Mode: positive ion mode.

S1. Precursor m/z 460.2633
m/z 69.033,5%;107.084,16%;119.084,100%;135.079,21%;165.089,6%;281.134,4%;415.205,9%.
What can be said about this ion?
Unassigned. Observed at 6.6 min.

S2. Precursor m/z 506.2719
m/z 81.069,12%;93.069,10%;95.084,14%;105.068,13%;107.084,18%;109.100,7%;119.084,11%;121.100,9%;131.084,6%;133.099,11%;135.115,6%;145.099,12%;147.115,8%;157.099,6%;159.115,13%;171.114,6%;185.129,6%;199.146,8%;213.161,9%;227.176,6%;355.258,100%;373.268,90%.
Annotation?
Not annotated. Observed at 6.6 min.

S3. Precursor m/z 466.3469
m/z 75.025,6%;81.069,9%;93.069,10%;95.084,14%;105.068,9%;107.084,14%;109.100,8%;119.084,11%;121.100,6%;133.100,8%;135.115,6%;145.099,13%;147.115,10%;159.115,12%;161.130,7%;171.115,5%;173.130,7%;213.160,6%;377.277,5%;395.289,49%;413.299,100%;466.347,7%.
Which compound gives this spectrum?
No annotation. Observed at 6.7 min.

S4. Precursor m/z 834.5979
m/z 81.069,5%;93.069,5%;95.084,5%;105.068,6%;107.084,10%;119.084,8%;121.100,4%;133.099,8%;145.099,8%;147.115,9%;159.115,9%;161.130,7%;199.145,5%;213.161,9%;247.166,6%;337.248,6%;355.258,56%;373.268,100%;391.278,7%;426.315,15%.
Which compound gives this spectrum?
No annotation. Observed at 6.7 min.

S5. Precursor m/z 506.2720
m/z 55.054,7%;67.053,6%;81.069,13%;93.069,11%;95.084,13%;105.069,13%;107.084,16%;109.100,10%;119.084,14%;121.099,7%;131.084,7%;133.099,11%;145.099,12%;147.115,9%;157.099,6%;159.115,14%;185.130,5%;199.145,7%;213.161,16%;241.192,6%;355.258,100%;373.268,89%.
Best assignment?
Unknown. Observed at 6.7 min.

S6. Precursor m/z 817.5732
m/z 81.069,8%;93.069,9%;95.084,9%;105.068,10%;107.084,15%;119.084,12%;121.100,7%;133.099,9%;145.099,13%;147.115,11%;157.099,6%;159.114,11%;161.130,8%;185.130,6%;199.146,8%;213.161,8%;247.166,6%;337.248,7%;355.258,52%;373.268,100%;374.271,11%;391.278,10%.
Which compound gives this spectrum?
Unknown. Observed at 6.8 min.

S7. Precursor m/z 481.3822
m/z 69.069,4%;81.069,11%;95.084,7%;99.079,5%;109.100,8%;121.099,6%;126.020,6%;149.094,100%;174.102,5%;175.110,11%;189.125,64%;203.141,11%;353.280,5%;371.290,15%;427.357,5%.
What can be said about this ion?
Unassigned. Observed at 6.8 min.

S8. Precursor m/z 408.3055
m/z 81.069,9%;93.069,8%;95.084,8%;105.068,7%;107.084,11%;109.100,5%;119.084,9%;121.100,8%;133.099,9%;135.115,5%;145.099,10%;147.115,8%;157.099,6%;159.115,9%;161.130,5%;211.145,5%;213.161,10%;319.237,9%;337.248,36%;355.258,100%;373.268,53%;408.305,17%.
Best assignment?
Not annotated. Observed at 6.8 min.

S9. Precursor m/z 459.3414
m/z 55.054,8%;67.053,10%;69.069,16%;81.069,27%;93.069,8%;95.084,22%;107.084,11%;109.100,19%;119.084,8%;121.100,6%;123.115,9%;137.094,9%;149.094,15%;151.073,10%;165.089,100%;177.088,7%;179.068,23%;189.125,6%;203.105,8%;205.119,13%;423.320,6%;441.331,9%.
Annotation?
No confident match or formula. Observed at 6.8 min.

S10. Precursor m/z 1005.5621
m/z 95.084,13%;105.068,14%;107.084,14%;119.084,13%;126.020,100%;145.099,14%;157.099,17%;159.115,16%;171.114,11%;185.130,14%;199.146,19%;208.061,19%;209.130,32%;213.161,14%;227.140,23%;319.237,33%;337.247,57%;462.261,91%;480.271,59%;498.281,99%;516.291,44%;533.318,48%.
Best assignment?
No annotation. Observed at 6.8 min.

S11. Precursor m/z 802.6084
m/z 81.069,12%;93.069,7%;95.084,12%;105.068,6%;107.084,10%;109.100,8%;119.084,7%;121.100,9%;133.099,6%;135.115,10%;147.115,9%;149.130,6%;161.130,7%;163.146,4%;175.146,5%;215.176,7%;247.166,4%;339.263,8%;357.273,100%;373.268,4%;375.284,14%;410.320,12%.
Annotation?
Unassigned. Observed at 6.8 min.

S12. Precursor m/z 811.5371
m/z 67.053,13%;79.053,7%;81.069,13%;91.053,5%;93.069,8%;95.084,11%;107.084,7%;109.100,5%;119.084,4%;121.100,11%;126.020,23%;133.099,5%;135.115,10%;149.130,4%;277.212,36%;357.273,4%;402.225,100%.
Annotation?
Unassigned. Observed at 6.8 min.

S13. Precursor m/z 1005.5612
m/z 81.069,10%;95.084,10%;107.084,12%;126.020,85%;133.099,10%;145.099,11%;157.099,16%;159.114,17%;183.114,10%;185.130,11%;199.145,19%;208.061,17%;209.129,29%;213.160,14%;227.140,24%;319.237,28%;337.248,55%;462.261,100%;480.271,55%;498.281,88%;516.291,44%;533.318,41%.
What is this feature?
No annotation. Observed at 6.9 min.

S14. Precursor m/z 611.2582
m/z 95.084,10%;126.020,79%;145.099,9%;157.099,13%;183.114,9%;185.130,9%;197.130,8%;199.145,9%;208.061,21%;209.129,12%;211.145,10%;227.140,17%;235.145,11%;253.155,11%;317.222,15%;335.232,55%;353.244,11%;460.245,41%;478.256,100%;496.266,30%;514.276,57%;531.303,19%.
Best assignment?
Unknown. Observed at 6.9 min.

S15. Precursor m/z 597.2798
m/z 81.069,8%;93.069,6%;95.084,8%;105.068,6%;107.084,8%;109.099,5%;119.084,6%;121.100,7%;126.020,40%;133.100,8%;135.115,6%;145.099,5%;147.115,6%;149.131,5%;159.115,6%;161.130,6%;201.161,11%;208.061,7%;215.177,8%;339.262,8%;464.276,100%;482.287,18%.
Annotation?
No annotation. Observed at 6.9 min.

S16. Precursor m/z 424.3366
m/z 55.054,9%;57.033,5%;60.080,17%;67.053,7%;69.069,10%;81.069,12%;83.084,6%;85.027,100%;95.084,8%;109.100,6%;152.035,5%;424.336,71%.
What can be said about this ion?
Unknown. Observed at 6.9 min.

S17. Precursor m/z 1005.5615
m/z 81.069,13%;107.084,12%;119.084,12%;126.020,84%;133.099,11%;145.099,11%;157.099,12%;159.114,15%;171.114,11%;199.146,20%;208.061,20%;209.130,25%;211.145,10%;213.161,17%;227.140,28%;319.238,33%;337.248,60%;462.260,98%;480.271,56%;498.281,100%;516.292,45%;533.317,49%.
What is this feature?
No confident match or formula. Observed at 6.9 min.

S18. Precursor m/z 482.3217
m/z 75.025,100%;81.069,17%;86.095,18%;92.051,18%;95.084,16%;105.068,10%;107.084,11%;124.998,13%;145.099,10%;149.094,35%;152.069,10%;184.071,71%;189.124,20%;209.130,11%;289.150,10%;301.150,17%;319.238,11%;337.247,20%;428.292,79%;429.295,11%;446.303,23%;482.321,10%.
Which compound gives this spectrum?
Not annotated. Observed at 6.9 min.

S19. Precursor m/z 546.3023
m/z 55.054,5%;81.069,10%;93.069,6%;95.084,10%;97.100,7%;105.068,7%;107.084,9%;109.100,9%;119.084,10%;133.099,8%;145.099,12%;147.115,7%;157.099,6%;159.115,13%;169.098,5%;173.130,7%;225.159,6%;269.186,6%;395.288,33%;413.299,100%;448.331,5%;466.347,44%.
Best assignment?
Not annotated. Observed at 7.0 min.

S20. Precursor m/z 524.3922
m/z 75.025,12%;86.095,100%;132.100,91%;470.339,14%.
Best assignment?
Not annotated. Observed at 7.0 min.

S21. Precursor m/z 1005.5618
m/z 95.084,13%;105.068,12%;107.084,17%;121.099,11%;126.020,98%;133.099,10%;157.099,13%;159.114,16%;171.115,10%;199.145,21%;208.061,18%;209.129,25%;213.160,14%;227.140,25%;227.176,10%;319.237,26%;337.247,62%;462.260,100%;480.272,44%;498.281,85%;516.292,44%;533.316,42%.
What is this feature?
Unknown. Observed at 7.0 min.

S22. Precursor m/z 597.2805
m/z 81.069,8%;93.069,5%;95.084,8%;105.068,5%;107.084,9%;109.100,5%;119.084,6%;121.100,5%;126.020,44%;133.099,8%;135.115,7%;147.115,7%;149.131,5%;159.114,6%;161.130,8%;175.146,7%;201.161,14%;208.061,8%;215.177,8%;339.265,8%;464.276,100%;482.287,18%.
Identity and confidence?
No annotation. Observed at 7.0 min.

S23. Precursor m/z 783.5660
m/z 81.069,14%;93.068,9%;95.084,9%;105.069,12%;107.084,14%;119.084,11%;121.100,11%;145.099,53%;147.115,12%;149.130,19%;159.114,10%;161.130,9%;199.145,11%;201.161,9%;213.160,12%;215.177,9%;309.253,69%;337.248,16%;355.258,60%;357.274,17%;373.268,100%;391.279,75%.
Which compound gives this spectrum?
No confident match or formula. Observed at 7.1 min.

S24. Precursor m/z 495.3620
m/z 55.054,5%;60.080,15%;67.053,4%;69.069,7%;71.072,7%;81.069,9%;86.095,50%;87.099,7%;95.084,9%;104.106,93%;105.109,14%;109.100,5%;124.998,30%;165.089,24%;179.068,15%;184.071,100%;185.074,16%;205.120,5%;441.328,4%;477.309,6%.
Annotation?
Not annotated. Observed at 7.1 min.

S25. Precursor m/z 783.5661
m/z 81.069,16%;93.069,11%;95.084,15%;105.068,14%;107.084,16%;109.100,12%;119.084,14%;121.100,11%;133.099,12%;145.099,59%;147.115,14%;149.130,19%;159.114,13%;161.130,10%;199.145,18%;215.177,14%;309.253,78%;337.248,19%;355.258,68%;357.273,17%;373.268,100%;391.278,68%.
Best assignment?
Unknown. Observed at 7.1 min.

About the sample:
Sample origin: Mus musculus
MS platform: Q Exactive
Dataset: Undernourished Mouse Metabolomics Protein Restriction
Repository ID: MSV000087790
